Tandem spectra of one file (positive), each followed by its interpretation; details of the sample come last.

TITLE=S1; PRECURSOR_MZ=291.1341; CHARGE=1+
291.1342 100 = C15H19N2O4+ (precursor)
274.1074 14 = C15H16NO4+ (loss of NH3)
273.1222 11
188.0708 11 = C11H10NO2+ (loss of C4H9NO2)
121.0649 9 = C8H9O+ (loss of C7H10N2O3)
247.0904 8
230.1176 6 = C14H16NO2+ (loss of CH3NO2)
245.1317 6
146.0602 6 = C9H8NO+ (loss of C6H11NO3)
246.1129 6 = C14H16NO3+ (loss of CH3NO)
273.0871 5
187.0870 5 = C11H11N2O+ (loss of C4H8O3)
135.0807 5 = C9H11O+ (loss of C6H8N2O3)
124.0759 4 = C7H10NO+ (loss of C8H9NO3)
126.0550 3 = C6H8NO2+ (loss of C9H11NO2)
95.0493 3 = C6H7O+ (loss of C9H12N2O3)
138.0918 3 = C8H12NO+ (loss of C7H7NO3)
83.0494 3 = C5H7O+
149.0711 3 = C8H9N2O+ (loss of C7H10O3)
255.0794 3
228.1033 3
162.0917 3 = C10H12NO+ (loss of C5H7NO3)
157.1011 3 = C12H13+ (loss of C3H6N2O4)
255.1127 3 = C15H15N2O2+ (loss of 2 H2O)
109.0649 3 = C7H9O+ (loss of C8H10N2O3)
91.0544 3 = C7H7+
202.0863 3 = C12H12NO2+ (loss of C3H7NO2)
107.0859 2 = C8H11+ (loss of C7H8N2O4)
Interpretation: Composition C15H19N2O4+; not identified further. Retention 3.4 min.

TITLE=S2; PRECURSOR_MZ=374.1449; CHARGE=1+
339.1076 100 = C16H19O8+ (loss of H2O + NH3)
321.0966 71 = C16H17O7+ (loss of 2 H2O + NH3)
293.1019 68 = C15H17O6+ (loss of CH7NO3)
321.1335 49
357.1175 48 = C16H21O9+ (loss of NH3)
275.0917 48 = C15H15O5+ (loss of CH9NO4)
311.1127 39 = C15H19O7+ (loss of CH5NO2)
339.1440 37
247.0975 31 = C14H15O4+ (loss of C2H9NO5)
275.1276 30
303.1227 28
303.0867 25 = C16H15O6+ (loss of H9NO3)
265.1071 25 = C14H17O5+ (loss of C2H7NO4)
293.1379 24
229.0867 21 = C14H13O3+ (loss of C2H11NO6)
233.0820 19 = C13H13O4+ (loss of C3H11NO5)
203.1067 19 = C13H15O2+ (loss of C3H9NO7)
219.1022 18 = C13H15O3+ (loss of C3H9NO6)
257.1178 18
189.0913 17 = C12H13O2+ (loss of C4H11NO7)
187.0754 16 = C12H11O2+ (loss of C4H13NO7)
231.1015 15 = C14H15O3+ (loss of C2H9NO6)
201.0909 14 = C13H13O2+ (loss of C3H11NO7)
297.0980 14 = C14H17O7+ (loss of C2H7NO2)
215.1068 14 = C14H15O2+ (loss of C2H9NO7)
177.0909 13 = C11H13O2+ (loss of C5H11NO7)
257.0811 13 = C15H13O4+ (loss of CH11NO5)
159.0809 13 = C11H11O+
Interpretation: Likely formula C16H20O9 ([M+NH4]+, ion C16H24NO9+). Retention 3.4 min.

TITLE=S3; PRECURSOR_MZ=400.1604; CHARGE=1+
365.1239 100 = C18H21O8+ (loss of H2O + NH3)
347.1132 78 = C18H19O7+ (loss of 2 H2O + NH3)
319.1181 53 = C17H19O6+ (loss of CH7NO3)
301.1075 48 = C17H17O5+ (loss of CH9NO4)
383.1360 46
337.1299 28
273.1120 27 = C16H17O4+ (loss of C2H9NO5)
329.1020 27 = C18H17O6+ (loss of H9NO3)
365.0855 26
347.1503 25
400.1607 21 = C18H26NO9+ (precursor)
319.0814 20 = C16H15O7+ (loss of C2H11NO2)
365.1674 20
329.1386 20
255.1015 19 = C16H15O3+ (loss of C2H11NO6)
347.0756 19
259.0970 18 = C15H15O4+ (loss of C3H11NO5)
319.1543 17
301.1435 17
291.1226 17 = C16H19O5+ (loss of C2H7NO4)
227.1069 16 = C15H15O2+ (loss of C3H11NO7)
231.1020 16 = C14H15O3+ (loss of C4H11NO6)
283.0969 15 = C17H15O4+ (loss of CH11NO5)
215.1069 15 = C14H15O2+ (loss of C4H11NO7)
229.1230 15 = C15H17O2+ (loss of C3H9NO7)
337.0929 14 = C16H17O8+ (loss of C2H9NO)
383.0970 13
283.1324 13
Interpretation: Likely formula C18H22O9 ([M+NH4]+, ion C18H26NO9+). Retention 3.4 min.

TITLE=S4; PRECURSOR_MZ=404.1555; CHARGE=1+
351.1083 100 = C17H19O8+ (loss of 2 H2O + NH3)
369.1166 74
323.1136 67 = C16H19O7+ (loss of CH7NO3)
305.1027 62 = C16H17O6+ (loss of CH9NO4)
333.0980 54 = C17H17O7+ (loss of H9NO3)
87.0444 41 = C4H7O2+
351.1457 38
277.1079 35 = C15H17O5+ (loss of C2H9NO5)
341.1240 35 = C16H21O8+ (loss of CH5NO2)
333.1345 26
231.1024 25 = C14H15O3+ (loss of C3H11NO7)
287.1287 24
287.0921 23 = C16H15O5+ (loss of CH11NO5)
305.1394 23
263.0920 21 = C14H15O5+ (loss of C3H11NO5)
259.0972 21 = C15H15O4+ (loss of C2H11NO6)
369.1545 20
295.1186 19 = C15H19O6+ (loss of C2H7NO4)
387.1288 18 = C17H23O10+ (loss of NH3)
323.1494 18
217.0864 17 = C13H13O3+ (loss of C4H13NO7)
291.0869 17 = C15H15O6+ (loss of C2H11NO4)
309.0979 16 = C15H17O7+ (loss of C2H9NO3)
201.0912 16 = C13H13O2+
261.1124 16 = C15H17O4+ (loss of C2H9NO6)
95.0493 15 = C6H7O+
249.1133 15 = C14H17O4+ (loss of C3H9NO6)
241.0863 15 = C15H13O3+ (loss of C2H13NO7)
Interpretation: Likely formula C17H22O10 ([M+NH4]+, ion C17H26NO10+). Retention 3.4 min.

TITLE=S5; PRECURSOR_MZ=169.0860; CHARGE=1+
109.0649 100 = C7H9O+ (loss of C2H4O2)
111.0441 48 = C6H7O2+ (loss of C3H6O)
123.0805 32 = C8H11O+ (loss of CH2O2)
151.0755 30 = C9H11O2+ (loss of H2O)
81.0701 11 = C6H9+ (loss of C3H4O3)
107.0857 6 = C8H11+ (loss of CH2O3)
169.0863 4 = C9H13O3+ (precursor)
79.0545 3
95.0856 3
99.0441 2
105.0700 2
83.0494 1
141.0912 1
125.1074 1
Interpretation: Composition C9H13O3+; not identified further. Retention 3.5 min.

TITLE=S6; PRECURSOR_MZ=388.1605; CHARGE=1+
353.1237 100 = C17H21O8+ (loss of H2O + NH3)
335.1128 82 = C17H19O7+ (loss of 2 H2O + NH3)
307.1179 56 = C16H19O6+ (loss of CH7NO3)
289.1073 48 = C16H17O5+ (loss of CH9NO4)
317.1022 45 = C17H17O6+ (loss of H9NO3)
371.1358 39
261.1122 35 = C15H17O4+ (loss of C2H9NO5)
353.0859 32
325.1287 30 = C16H21O7+ (loss of CH5NO2)
335.1496 27
307.0814 27 = C15H15O7+ (loss of C2H11NO2)
335.0760 26
388.1651 25 = C17H26NO9+ (precursor)
247.0966 25 = C14H15O4+ (loss of C3H11NO5)
243.1023 23 = C15H15O3+ (loss of C2H11NO6)
317.1389 23
245.1171 21 = C15H17O3+ (loss of C2H9NO6)
271.0965 20 = C16H15O4+ (loss of CH11NO5)
215.1062 19 = C14H15O2+ (loss of C3H11NO7)
325.0915 19 = C15H17O8+ (loss of C2H9NO)
289.1431 18
275.0915 17 = C15H15O5+ (loss of C2H11NO4)
217.0869 16
217.1221 16 = C14H17O2+ (loss of C3H9NO7)
353.1603 16
261.0787 16
199.1119 15 = C14H15O+ (loss of C3H11NO8)
293.1028 15 = C15H17O6+ (loss of C2H9NO3)
Interpretation: Likely formula C17H22O9 ([M+NH4]+, ion C17H26NO9+). Retention 3.5 min.

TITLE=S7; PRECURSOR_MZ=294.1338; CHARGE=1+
276.1233 100 = C15H18NO4+ (loss of H2O)
294.1336 63 = C15H20NO5+ (precursor)
230.1179 18 = C14H16NO2+ (loss of CH2O2 + H2O)
248.1283 10 = C14H18NO3+ (loss of CH2O2)
258.1125 3
202.1227 2
191.0941 2
214.1231 1
188.1069 1
Interpretation: Likely formula C15H19NO5 ([M+H]+, ion C15H20NO5+). Retention 3.5 min.

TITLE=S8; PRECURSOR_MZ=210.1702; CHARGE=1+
117.0911 100 = C6H13O2+ (loss of C3H11NO2)
193.1436 51 = C9H21O4+ (loss of NH3)
175.1331 9 = C9H19O3+ (loss of H2O + NH3)
192.1385 6
99.0806 4
115.0756 2
150.1279 2
135.1017 2
81.0338 2
124.1122 2
164.1067 1
192.1019 1
Interpretation: Likely formula C9H20O4 ([M+NH4]+, ion C9H24NO4+). Retention 3.6 min.
Ranked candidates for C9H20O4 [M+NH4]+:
1-[2-(2-hydroxypropoxy)propoxy]propan-2-ol, CC(O)COCC(C)OCC(C)O 12%
3-[3-(3-hydroxypropoxy)propoxy]propan-1-ol, OCCCOCCCOCCCO 8%
not listed 80%

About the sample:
Source given for the study: environmental samples
Acquired on: Q Exactive
Material: reef water dissolved organic matter
Setting: coral reef
Project: Moorea2021 Diel PearlJam Recharge
Tags: Coral reefs, DOM
Repository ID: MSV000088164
